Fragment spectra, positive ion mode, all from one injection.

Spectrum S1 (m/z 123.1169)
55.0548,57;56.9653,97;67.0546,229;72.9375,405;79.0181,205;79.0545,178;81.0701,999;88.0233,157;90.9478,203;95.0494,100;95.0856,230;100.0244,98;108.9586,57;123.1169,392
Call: Ion formula C9H15+; adduct and structure open. tR 2.9 min.
Assigned peaks: m/z 123.1169 precursor | m/z 95.0856 C7H11+ (C2H4 lost) | m/z 81.0701 C6H9+ (C3H6 lost) | m/z 79.0545 C6H7+ (C3H8 lost) | m/z 67.0546 C5H7+ (C4H8 lost) | m/z 55.0548 C4H7+ (C5H8 lost)

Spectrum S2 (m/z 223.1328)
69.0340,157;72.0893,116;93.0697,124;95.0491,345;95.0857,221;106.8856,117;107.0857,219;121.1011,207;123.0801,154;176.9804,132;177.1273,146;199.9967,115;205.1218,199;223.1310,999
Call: Ion formula C13H19O3+; adduct and structure open. tR 3.0 min.
Assigned peaks: m/z 223.1310 precursor | m/z 205.1218 C13H17O2+ (H2O lost) | m/z 177.1273 C12H17O+ (CH2O2 lost) | m/z 123.0801 C8H11O+ | m/z 121.1011 C9H13+ | m/z 107.0857 C8H11+ | m/z 95.0857 C7H11+ | m/z 95.0491 C6H7O+ | m/z 93.0697 C7H9+ | m/z 69.0340 C4H5O+

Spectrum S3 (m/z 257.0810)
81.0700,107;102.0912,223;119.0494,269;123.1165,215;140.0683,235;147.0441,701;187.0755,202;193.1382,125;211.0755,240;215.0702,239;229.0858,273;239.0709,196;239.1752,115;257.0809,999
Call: Ion formula C15H13O4+; adduct and structure open. tR 3.0 min.
Assigned peaks: m/z 257.0809 precursor | m/z 239.0709 C15H11O3+ (H2O lost) | m/z 229.0858 C14H13O3+ (CO lost) | m/z 215.0702 C13H11O3+ (C2H2O lost) | m/z 211.0755 C14H11O2+ (CH2O2 lost) | m/z 187.0755 C12H11O2+ (C3H2O2 lost) | m/z 147.0441 C9H7O2+ | m/z 119.0494 C8H7O+

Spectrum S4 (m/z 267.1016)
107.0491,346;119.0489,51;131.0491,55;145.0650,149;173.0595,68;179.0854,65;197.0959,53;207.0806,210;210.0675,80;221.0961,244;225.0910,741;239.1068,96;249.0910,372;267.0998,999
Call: Unassigned. tR 3.0 min.

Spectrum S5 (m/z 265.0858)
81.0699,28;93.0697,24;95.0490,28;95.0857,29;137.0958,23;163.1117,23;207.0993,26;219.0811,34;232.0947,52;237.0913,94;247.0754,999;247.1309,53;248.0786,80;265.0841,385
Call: Ion formula C17H13O3+; adduct and structure open. tR 3.1 min.
Assigned peaks: m/z 265.0841 precursor | m/z 247.0754 C17H11O2+ (H2O lost) | m/z 237.0913 C16H13O2+ (CO lost)

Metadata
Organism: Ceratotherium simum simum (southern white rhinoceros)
Mass spectrometer: Q Exactive
Study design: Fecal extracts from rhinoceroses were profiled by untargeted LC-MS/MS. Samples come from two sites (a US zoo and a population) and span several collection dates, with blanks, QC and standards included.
Sample metadata: health: healthy; sex: female; method: C18 reverse phase, positive ESI, Q Exactive; extract: methanol-water (1:1); setting: zoo; material: feces; latitude and longitude as deposited: 32.88 N, 117.23 W
Project: SD Zoo - Rhino fecal samples 2019
